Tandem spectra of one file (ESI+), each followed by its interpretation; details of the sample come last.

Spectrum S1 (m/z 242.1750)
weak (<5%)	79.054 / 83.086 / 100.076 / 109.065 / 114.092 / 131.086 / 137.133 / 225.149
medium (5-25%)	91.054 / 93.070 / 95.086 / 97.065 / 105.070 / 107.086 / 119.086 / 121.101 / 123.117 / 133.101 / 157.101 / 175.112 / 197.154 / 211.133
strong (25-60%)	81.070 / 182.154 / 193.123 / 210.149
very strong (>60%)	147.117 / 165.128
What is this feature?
C13H24NO3+; most likely C13H23NO3 as [M+H]+. No structure assigned. Class: Fatty Acyls. Estimated probability 0.97. Eluted at 460 s.
Peak assignments: 79.054 C6H7+; 81.070 C6H9+; 91.054 C7H7+; 93.070 C7H9+; 95.086 C7H11+; 97.065 C6H9O+; 105.070 C8H9+; 107.086 C8H11+; 119.086 C9H11+; 121.101 C9H13+; 123.117 C9H15+; 133.101 C10H13+; 147.117 C11H15+ (C2H9NO3 lost); 157.101 C12H13+ (CH11NO3 lost); 165.128 C11H17O+ (C2H7NO2 lost); 175.112 C12H15O+ (CH9NO2 lost); 182.154 C11H20NO+ (C2H4O2 lost); 193.123 C12H17O2+ (CH7NO lost); 197.154 C12H21O2+ (CH3NO lost); 210.149 C12H20NO2+ (CH4O lost); 211.133 C12H19O3+ (CH5N lost)

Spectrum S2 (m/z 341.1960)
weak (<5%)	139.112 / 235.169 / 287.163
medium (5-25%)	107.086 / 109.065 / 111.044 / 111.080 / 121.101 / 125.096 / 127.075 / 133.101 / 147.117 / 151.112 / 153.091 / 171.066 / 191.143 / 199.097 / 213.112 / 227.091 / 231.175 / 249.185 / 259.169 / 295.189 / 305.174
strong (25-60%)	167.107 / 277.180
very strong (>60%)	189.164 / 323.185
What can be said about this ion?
Ion formula C18H29O6+; adduct and structure open. Estimated probability 0.96. Eluted at 461 s.
Peak assignments: 107.086 C8H11+; 109.065 C7H9O+; 111.044 C6H7O2+; 111.080 C7H11O+; 121.101 C9H13+; 125.096 C8H13O+; 127.075 C7H11O2+; 133.101 C10H13+; 139.112 C9H15O+; 147.117 C11H15+; 151.112 C10H15O+; 153.091 C9H13O2+; 167.107 C10H15O2+; 171.066 C8H11O4+; 189.164 C14H21+; 191.143 C13H19O+; 199.097 C10H15O4+; 213.112 C11H17O4+; 227.091 C11H15O5+; 231.175 C16H23O+; 235.169 C15H23O2+; 249.185 C16H25O2+ (C2H4O4 lost); 259.169 C17H23O2+ (CH6O4 lost); 277.180 C17H25O3+ (CH2O2 + H2O lost); 305.174 C18H25O4+ (2 H2O lost); 323.185 C18H27O5+ (H2O lost)

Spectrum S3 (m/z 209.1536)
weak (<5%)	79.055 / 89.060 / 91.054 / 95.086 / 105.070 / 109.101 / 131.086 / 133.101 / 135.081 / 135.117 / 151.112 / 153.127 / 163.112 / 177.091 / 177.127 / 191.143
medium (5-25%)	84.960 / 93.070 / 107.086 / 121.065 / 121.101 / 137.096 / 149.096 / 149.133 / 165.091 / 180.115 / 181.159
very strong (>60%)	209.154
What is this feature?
Ion formula C13H21O2+; adduct and structure open. Estimated probability 1.00. Eluted at 452 s.
Peak assignments: 79.055 C6H7+; 91.054 C7H7+; 93.070 C7H9+; 95.086 C7H11+; 105.070 C8H9+; 107.086 C8H11+; 109.101 C8H13+; 121.065 C8H9O+ (C5H12O lost); 121.101 C9H13+ (C4H8O2 lost); 131.086 C10H11+ (C3H10O2 lost); 133.101 C10H13+ (C3H8O2 lost); 135.081 C9H11O+ (C4H10O lost); 135.117 C10H15+ (C3H6O2 lost); 137.096 C9H13O+ (C4H8O lost); 149.096 C10H13O+ (C3H8O lost); 149.133 C11H17+ (C2H4O2 lost); 151.112 C10H15O+ (C3H6O lost); 153.127 C10H17O+ (C3H4O lost); 163.112 C11H15O+ (C2H6O lost); 165.091 C10H13O2+ (C3H8 lost); 177.127 C12H17O+ (CH4O lost); 180.115 C11H16O2+•; 181.159 C12H21O+ (CO lost); 191.143 C13H19O+ (H2O lost); 209.154 precursor

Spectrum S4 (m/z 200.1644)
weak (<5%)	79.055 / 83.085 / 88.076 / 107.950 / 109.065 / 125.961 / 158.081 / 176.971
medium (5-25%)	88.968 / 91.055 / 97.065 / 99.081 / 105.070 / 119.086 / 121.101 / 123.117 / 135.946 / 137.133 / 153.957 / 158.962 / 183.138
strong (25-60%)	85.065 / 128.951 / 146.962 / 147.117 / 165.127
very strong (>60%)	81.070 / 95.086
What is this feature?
Ion formula C11H22NO2+; adduct and structure open. Estimated probability 0.96. Eluted at 461 s.
Peak assignments: 79.055 C6H7+; 81.070 C6H9+; 83.085 C6H11+; 85.065 C5H9O+; 88.076 C4H10NO+; 91.055 C7H7+; 95.086 C7H11+; 97.065 C6H9O+; 99.081 C6H11O+; 105.070 C8H9+ (C3H13NO2 lost); 109.065 C7H9O+ (C4H13NO lost); 119.086 C9H11+ (C2H11NO2 lost); 121.101 C9H13+ (C2H9NO2 lost); 123.117 C9H15+ (C2H7NO2 lost); 137.133 C10H17+ (CH5NO2 lost); 147.117 C11H15+ (2 H2O + NH3 lost); 165.127 C11H17O+ (H2O + NH3 lost); 183.138 C11H19O2+ (NH3 lost)

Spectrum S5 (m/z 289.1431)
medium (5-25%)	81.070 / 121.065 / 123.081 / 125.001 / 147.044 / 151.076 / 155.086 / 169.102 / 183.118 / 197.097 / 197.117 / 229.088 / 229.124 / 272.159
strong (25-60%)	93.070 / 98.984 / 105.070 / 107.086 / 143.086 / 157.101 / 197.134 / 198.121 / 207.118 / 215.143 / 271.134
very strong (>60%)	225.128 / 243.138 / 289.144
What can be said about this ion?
Ion formula C17H21O4+; adduct and structure open. Estimated probability 1.00. Eluted at 440 s.
Peak assignments: 81.070 C6H9+; 93.070 C7H9+; 105.070 C8H9+; 107.086 C8H11+; 121.065 C8H9O+; 123.081 C8H11O+; 143.086 C11H11+; 147.044 C9H7O2+; 151.076 C9H11O2+; 155.086 C12H11+; 157.101 C12H13+; 169.102 C13H13+; 183.118 C14H15+; 197.097 C14H13O+ (C3H8O3 lost); 197.117 C11H17O3+ (C6H4O lost); 197.134 C15H17+ (C2H4O4 lost); 207.118 C16H15+ (CH6O4 lost); 215.143 C15H19O+ (C2H2O3 lost); 225.128 C16H17O+ (CH2O2 + H2O lost); 229.124 C15H17O2+ (C2H4O2 lost); 243.138 C16H19O2+ (CH2O2 lost); 271.134 C17H19O3+ (H2O lost); 289.144 precursor

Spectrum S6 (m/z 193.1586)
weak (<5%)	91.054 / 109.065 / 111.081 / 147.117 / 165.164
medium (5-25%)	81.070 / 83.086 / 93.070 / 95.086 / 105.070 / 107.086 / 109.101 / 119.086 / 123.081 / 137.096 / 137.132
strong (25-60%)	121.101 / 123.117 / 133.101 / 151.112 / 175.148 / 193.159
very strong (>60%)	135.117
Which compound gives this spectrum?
Ion formula C13H21O+; adduct and structure open. Estimated probability 0.98. Eluted at 459 s.
Peak assignments: 81.070 C6H9+; 83.086 C6H11+; 93.070 C7H9+; 95.086 C7H11+ (C6H10O lost); 105.070 C8H9+ (C5H12O lost); 107.086 C8H11+ (C5H10O lost); 109.101 C8H13+ (C5H8O lost); 119.086 C9H11+ (C4H10O lost); 121.101 C9H13+ (C4H8O lost); 123.081 C8H11O+ (C5H10 lost); 123.117 C9H15+ (C4H6O lost); 133.101 C10H13+ (C3H8O lost); 135.117 C10H15+ (C3H6O lost); 137.096 C9H13O+ (C4H8 lost); 137.132 C10H17+ (C3H4O lost); 151.112 C10H15O+ (C3H6 lost); 175.148 C13H19+ (H2O lost); 193.159 precursor

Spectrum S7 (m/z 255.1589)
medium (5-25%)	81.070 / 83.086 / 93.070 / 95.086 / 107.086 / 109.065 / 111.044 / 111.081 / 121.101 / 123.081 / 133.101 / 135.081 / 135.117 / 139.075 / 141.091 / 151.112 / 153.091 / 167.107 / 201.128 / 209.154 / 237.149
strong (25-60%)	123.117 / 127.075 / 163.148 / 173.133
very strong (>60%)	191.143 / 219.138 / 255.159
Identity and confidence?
Ion formula C14H23O4+; adduct and structure open. Estimated probability 1.00. Eluted at 462 s.
Peak assignments: 81.070 C6H9+; 83.086 C6H11+; 93.070 C7H9+; 95.086 C7H11+; 107.086 C8H11+; 109.065 C7H9O+; 111.044 C6H7O2+; 111.081 C7H11O+; 121.101 C9H13+; 123.081 C8H11O+; 123.117 C9H15+; 127.075 C7H11O2+; 133.101 C10H13+; 135.081 C9H11O+; 135.117 C10H15+; 139.075 C8H11O2+; 141.091 C8H13O2+; 151.112 C10H15O+; 153.091 C9H13O2+; 163.148 C12H19+ (C2H4O4 lost); 167.107 C10H15O2+ (C4H8O2 lost); 173.133 C13H17+ (CH6O4 lost); 191.143 C13H19O+ (CH2O2 + H2O lost); 201.128 C14H17O+ (3 H2O lost); 209.154 C13H21O2+ (CH2O2 lost); 219.138 C14H19O2+ (2 H2O lost); 237.149 C14H21O3+ (H2O lost); 255.159 precursor

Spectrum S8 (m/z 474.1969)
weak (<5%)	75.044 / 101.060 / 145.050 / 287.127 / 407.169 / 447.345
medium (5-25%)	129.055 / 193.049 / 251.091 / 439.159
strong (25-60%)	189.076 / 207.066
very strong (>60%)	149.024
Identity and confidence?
C21H32NO11+; most likely C21H28O11 as [M+NH4]+. No structure assigned. Estimated probability 0.97. Eluted at 438 s.
Peak assignments: 129.055 C6H9O3+; 145.050 C6H9O4+; 149.024 C8H5O3+; 189.076 C8H13O5+; 193.049 C10H9O4+; 207.066 C11H11O4+; 251.091 C13H15O5+; 439.159 C21H27O10+ (H2O + NH3 lost)

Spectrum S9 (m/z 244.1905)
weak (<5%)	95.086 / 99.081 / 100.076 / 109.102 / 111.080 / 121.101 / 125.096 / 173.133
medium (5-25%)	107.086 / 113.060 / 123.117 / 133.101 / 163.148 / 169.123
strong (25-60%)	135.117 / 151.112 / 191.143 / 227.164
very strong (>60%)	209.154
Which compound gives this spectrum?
C13H26NO3+; most likely C13H22O3 as [M+NH4]+. No structure assigned. Estimated probability 0.98. Eluted at 467 s.
Peak assignments: 107.086 C8H11+; 113.060 C6H9O2+; 121.101 C9H13+; 123.117 C9H15+; 125.096 C8H13O+; 133.101 C10H13+; 135.117 C10H15+; 151.112 C10H15O+ (C3H11NO2 lost); 163.148 C12H19+ (CH7NO3 lost); 169.123 C10H17O2+ (C3H9NO lost); 173.133 C13H17+ (H9NO3 lost); 191.143 C13H19O+ (2 H2O + NH3 lost); 209.154 C13H21O2+ (H2O + NH3 lost); 227.164 C13H23O3+ (NH3 lost)

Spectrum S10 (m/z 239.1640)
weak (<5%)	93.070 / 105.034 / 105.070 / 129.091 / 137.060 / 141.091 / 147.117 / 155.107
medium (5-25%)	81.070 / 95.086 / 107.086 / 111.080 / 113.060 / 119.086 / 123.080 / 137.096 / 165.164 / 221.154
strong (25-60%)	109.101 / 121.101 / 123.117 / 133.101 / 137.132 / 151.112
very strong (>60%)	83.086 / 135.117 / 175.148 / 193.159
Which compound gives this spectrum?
C14H23O3+; most likely C14H22O3 as [M+H]+. No structure assigned. Estimated probability 0.73. Eluted at 457 s.
Peak assignments: 81.070 C6H9+; 83.086 C6H11+; 95.086 C7H11+; 107.086 C8H11+; 109.101 C8H13+; 111.080 C7H11O+; 113.060 C6H9O2+; 119.086 C9H11+; 121.101 C9H13+; 123.080 C8H11O+; 123.117 C9H15+; 133.101 C10H13+; 135.117 C10H15+; 137.096 C9H13O+; 137.132 C10H17+; 151.112 C10H15O+ (C4H8O2 lost); 165.164 C12H21+ (C2H2O3 lost); 175.148 C13H19+ (CH2O2 + H2O lost); 193.159 C13H21O+ (CH2O2 lost); 221.154 C14H21O2+ (H2O lost)

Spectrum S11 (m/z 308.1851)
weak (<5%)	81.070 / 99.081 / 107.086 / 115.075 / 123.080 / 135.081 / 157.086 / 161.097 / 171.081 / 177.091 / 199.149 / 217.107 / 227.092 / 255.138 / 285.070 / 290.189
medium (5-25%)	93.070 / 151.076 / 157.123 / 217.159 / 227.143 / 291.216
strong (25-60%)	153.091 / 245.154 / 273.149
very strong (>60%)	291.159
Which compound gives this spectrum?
C17H26NO4+; most likely C17H22O4 as [M+NH4]+. No structure assigned. Estimated probability 0.98. Eluted at 446 s.
Peak assignments: 93.070 C7H9+; 99.081 C6H11O+; 115.075 C6H11O2+; 151.076 C9H11O2+; 153.091 C9H13O2+; 157.123 C9H17O2+; 217.159 C15H21O+ (C2H5NO3 lost); 227.143 C16H19O+ (CH7NO3 lost); 245.154 C16H21O2+ (CH5NO2 lost); 273.149 C17H21O3+ (H2O + NH3 lost); 291.159 C17H23O4+ (NH3 lost)

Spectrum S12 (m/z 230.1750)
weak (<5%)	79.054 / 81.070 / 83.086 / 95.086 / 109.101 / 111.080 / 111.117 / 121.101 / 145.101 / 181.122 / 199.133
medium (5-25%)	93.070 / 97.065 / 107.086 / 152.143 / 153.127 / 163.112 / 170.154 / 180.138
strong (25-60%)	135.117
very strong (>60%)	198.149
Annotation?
C12H24NO3+; most likely C12H23NO3 as [M+H]+. No structure assigned. Estimated probability 1.00. Eluted at 444 s.
Peak assignments: 81.070 C6H9+; 93.070 C7H9+; 95.086 C7H11+; 97.065 C6H9O+; 107.086 C8H11+; 135.117 C10H15+ (C2H9NO3 lost); 152.143 C10H18N+ (C2H6O3 lost); 153.127 C10H17O+ (C2H7NO2 lost); 163.112 C11H15O+ (CH9NO2 lost); 170.154 C10H20NO+ (C2H4O2 lost); 180.138 C11H18NO+ (CH6O2 lost); 198.149 C11H20NO2+ (CH4O lost)

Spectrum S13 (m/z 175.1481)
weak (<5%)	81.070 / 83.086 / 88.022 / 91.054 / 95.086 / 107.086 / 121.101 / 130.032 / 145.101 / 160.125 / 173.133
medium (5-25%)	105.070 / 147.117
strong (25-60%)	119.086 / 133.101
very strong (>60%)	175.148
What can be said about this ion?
Ion formula C13H19+; adduct and structure open. Estimated probability 1.00. Eluted at 458 s.
Ranked candidates for C13H20O [M+H-H2O]+: 2,5,5-trimethyl-1,3,6,7-tetrahydronaphthalen-2-ol, CC1(O)CC=C2C(=CCCC2(C)C)C1 (12%); CC1=CC2=CC(O)CC(C)(C)C2CC1 (in silico) (3%); not listed (85%)
Peak assignments: 105.070 C8H9+ (C5H10 lost); 119.086 C9H11+ (C4H8 lost); 133.101 C10H13+ (C3H6 lost); 147.117 C11H15+ (C2H4 lost); 175.148 precursor

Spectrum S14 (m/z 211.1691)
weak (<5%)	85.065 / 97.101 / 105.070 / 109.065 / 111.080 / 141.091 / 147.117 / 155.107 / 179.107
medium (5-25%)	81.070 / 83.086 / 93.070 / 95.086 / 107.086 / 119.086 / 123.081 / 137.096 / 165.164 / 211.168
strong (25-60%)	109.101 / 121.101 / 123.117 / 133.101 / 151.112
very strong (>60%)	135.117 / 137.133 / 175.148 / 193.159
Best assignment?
Ion formula C13H23O2+; adduct and structure open. Estimated probability 1.00. Eluted at 460 s.
Peak assignments: 81.070 C6H9+; 83.086 C6H11+; 93.070 C7H9+; 95.086 C7H11+; 105.070 C8H9+; 107.086 C8H11+; 109.101 C8H13+; 121.101 C9H13+ (C4H10O2 lost); 123.081 C8H11O+ (C5H12O lost); 123.117 C9H15+ (C4H8O2 lost); 133.101 C10H13+ (C3H10O2 lost); 135.117 C10H15+ (C3H8O2 lost); 137.096 C9H13O+ (C4H10O lost); 137.133 C10H17+ (C3H6O2 lost); 151.112 C10H15O+ (C3H8O lost); 165.164 C12H21+ (CH2O2 lost); 175.148 C13H19+ (2 H2O lost); 193.159 C13H21O+ (H2O lost); 211.168 precursor

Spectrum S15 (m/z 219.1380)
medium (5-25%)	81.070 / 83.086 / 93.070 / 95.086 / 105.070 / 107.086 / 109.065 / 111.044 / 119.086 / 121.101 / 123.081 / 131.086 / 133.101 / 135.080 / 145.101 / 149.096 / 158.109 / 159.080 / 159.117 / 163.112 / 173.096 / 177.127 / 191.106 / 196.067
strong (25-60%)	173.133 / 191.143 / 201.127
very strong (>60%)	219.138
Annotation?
Ion formula C14H19O2+; adduct and structure open. Estimated probability 1.00. Eluted at 462 s.
Peak assignments: 81.070 C6H9+; 83.086 C6H11+; 93.070 C7H9+; 95.086 C7H11+; 105.070 C8H9+; 107.086 C8H11+; 109.065 C7H9O+; 111.044 C6H7O2+; 119.086 C9H11+; 121.101 C9H13+ (C5H6O2 lost); 123.081 C8H11O+ (C6H8O lost); 131.086 C10H11+ (C4H8O2 lost); 133.101 C10H13+ (C4H6O2 lost); 135.080 C9H11O+ (C5H8O lost); 145.101 C11H13+ (C3H6O2 lost); 149.096 C10H13O+ (C4H6O lost); 158.109 C12H14+•; 159.080 C11H11O+ (C3H8O lost); 159.117 C12H15+ (C2H4O2 lost); 163.112 C11H15O+ (C3H4O lost); 173.096 C12H13O+ (C2H6O lost); 173.133 C13H17+ (CH2O2 lost); 177.127 C12H17O+ (C2H2O lost); 191.106 C12H15O2+ (C2H4 lost); 191.143 C13H19O+ (CO lost); 201.127 C14H17O+ (H2O lost); 219.138 precursor

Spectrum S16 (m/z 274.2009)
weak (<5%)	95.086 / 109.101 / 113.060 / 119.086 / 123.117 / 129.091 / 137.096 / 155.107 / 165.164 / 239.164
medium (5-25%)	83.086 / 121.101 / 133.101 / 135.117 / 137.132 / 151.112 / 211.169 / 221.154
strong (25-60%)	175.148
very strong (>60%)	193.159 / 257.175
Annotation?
C14H28NO4+; most likely C14H24O4 as [M+NH4]+. No structure assigned. Estimated probability 0.99. Eluted at 459 s.
Peak assignments: 83.086 C6H11+; 113.060 C6H9O2+; 121.101 C9H13+; 123.117 C9H15+; 133.101 C10H13+; 135.117 C10H15+; 137.132 C10H17+; 175.148 C13H19+ (CH9NO4 lost); 193.159 C13H21O+ (CH7NO3 lost); 211.169 C13H23O2+ (CH5NO2 lost); 221.154 C14H21O2+ (2 H2O + NH3 lost); 257.175 C14H25O4+ (NH3 lost)

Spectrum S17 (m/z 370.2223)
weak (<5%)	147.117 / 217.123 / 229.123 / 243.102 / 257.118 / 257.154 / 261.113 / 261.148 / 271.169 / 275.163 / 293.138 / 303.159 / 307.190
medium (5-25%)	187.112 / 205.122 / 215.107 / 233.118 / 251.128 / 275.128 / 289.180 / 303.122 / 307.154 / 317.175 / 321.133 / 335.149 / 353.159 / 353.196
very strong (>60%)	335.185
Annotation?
C19H32NO6+; most likely C19H28O6 as [M+NH4]+. No structure assigned. Estimated probability 0.98. Eluted at 444 s.
Peak assignments: 187.112 C13H15O+; 205.122 C13H17O2+; 251.128 C14H19O4+; 271.169 C18H23O2+ (CH9NO4 lost); 275.128 C16H19O4+ (C3H13NO2 lost); 289.180 C18H25O3+ (CH7NO3 lost); 303.159 C18H23O4+ (CH9NO2 lost); 307.154 C17H23O5+ (C2H9NO lost); 317.175 C19H25O4+ (2 H2O + NH3 lost); 335.185 C19H27O5+ (H2O + NH3 lost); 353.196 C19H29O6+ (NH3 lost)

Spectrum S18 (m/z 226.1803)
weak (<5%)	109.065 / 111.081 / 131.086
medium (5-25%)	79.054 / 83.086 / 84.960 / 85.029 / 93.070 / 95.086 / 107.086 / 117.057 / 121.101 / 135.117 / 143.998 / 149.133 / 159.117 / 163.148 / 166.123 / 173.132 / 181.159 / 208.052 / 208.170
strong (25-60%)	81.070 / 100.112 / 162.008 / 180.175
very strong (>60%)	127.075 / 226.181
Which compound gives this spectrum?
Ion formula C13H24NO2+; adduct and structure open. Estimated probability 0.97. Eluted at 442 s.
Peak assignments: 79.054 C6H7+; 81.070 C6H9+; 83.086 C6H11+; 85.029 C4H5O2+; 93.070 C7H9+; 95.086 C7H11+; 100.112 C6H14N+; 107.086 C8H11+; 109.065 C7H9O+; 111.081 C7H11O+; 121.101 C9H13+; 127.075 C7H11O2+ (C6H13N lost); 131.086 C10H11+ (C3H13NO2 lost); 135.117 C10H15+ (C3H9NO2 lost); 149.133 C11H17+ (C2H7NO2 lost); 159.117 C12H15+ (CH9NO2 lost); 163.148 C12H19+ (CH5NO2 lost); 166.123 C10H16NO+ (C3H8O lost); 173.132 C13H17+ (2 H2O + NH3 lost); 180.175 C12H22N+ (CH2O2 lost); 181.159 C12H21O+ (CH3NO lost); 208.170 C13H22NO+ (H2O lost); 226.181 precursor

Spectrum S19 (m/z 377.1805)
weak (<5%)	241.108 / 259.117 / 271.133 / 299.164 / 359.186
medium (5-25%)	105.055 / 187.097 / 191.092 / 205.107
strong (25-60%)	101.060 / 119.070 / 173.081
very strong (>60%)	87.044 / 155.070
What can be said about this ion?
C17H29O9+; most likely C17H28O9 as [M+H]+. No structure assigned. Estimated probability 0.99. Eluted at 451 s.
Peak assignments: 87.044 C4H7O2+; 101.060 C5H9O2+; 105.055 C4H9O3+; 119.070 C5H11O3+; 155.070 C8H11O3+; 173.081 C8H13O4+; 187.097 C9H15O4+; 191.092 C8H15O5+; 205.107 C9H17O5+; 259.117 C12H19O6+

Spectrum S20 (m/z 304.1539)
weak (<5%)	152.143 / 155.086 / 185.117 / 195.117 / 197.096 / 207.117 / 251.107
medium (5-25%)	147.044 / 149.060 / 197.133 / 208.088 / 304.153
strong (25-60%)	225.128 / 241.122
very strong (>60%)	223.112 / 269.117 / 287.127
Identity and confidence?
C17H22NO4+; most likely C17H18O4 as [M+NH4]+. No structure assigned. Estimated probability 0.95. Eluted at 442 s.
Peak assignments: 147.044 C9H7O2+; 149.060 C9H9O2+; 197.133 C15H17+; 207.117 C16H15+ (CH7NO4 lost); 223.112 C16H15O+ (CH7NO3 lost); 225.128 C16H17O+ (CH5NO3 lost); 241.122 C16H17O2+ (CH5NO2 lost); 269.117 C17H17O3+ (H2O + NH3 lost); 287.127 C17H19O4+ (NH3 lost); 304.153 precursor

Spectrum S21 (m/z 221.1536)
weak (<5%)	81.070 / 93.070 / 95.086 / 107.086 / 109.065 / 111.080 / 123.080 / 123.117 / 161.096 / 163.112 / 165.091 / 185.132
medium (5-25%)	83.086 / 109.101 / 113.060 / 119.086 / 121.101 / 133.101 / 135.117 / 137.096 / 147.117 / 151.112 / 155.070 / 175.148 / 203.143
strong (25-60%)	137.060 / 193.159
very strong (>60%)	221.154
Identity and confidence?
Ion formula C14H21O2+; adduct and structure open. Estimated probability 1.00. Eluted at 458 s.
Peak assignments: 81.070 C6H9+; 83.086 C6H11+; 93.070 C7H9+; 95.086 C7H11+; 107.086 C8H11+; 109.065 C7H9O+; 109.101 C8H13+; 111.080 C7H11O+; 113.060 C6H9O2+; 119.086 C9H11+; 121.101 C9H13+; 123.080 C8H11O+ (C6H10O lost); 123.117 C9H15+ (C5H6O2 lost); 133.101 C10H13+ (C4H8O2 lost); 135.117 C10H15+ (C4H6O2 lost); 137.060 C8H9O2+ (C6H12 lost); 137.096 C9H13O+ (C5H8O lost); 147.117 C11H15+ (C3H6O2 lost); 151.112 C10H15O+ (C4H6O lost); 161.096 C11H13O+ (C3H8O lost); 163.112 C11H15O+ (C3H6O lost); 165.091 C10H13O2+ (C4H8 lost); 175.148 C13H19+ (CH2O2 lost); 185.132 C14H17+ (2 H2O lost); 193.159 C13H21O+ (CO lost); 203.143 C14H19O+ (H2O lost); 221.154 precursor

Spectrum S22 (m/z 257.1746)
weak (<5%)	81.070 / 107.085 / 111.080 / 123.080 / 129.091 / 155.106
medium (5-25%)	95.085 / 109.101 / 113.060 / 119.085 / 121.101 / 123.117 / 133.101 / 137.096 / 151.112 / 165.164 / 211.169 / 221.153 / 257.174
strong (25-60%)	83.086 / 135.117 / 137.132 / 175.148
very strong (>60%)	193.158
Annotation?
Ion formula C14H25O4+; adduct and structure open. Estimated probability 1.00. Possibly an in-source product of S16. Eluted at 457 s.
Peak assignments: 83.086 C6H11+; 95.085 C7H11+; 109.101 C8H13+; 113.060 C6H9O2+; 119.085 C9H11+; 121.101 C9H13+; 123.117 C9H15+; 129.091 C7H13O2+; 133.101 C10H13+; 135.117 C10H15+; 137.096 C9H13O+; 137.132 C10H17+; 151.112 C10H15O+; 165.164 C12H21+ (C2H4O4 lost); 175.148 C13H19+ (CH6O4 lost); 193.158 C13H21O+ (CH2O2 + H2O lost); 211.169 C13H23O2+ (CH2O2 lost); 221.153 C14H21O2+ (2 H2O lost); 257.174 precursor

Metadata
Source given for the study: environmental samples
Mass spectrometer: Q Exactive
Extract: solid-phase extraction (PPL)
Setting: coral reef, Moorea
Material: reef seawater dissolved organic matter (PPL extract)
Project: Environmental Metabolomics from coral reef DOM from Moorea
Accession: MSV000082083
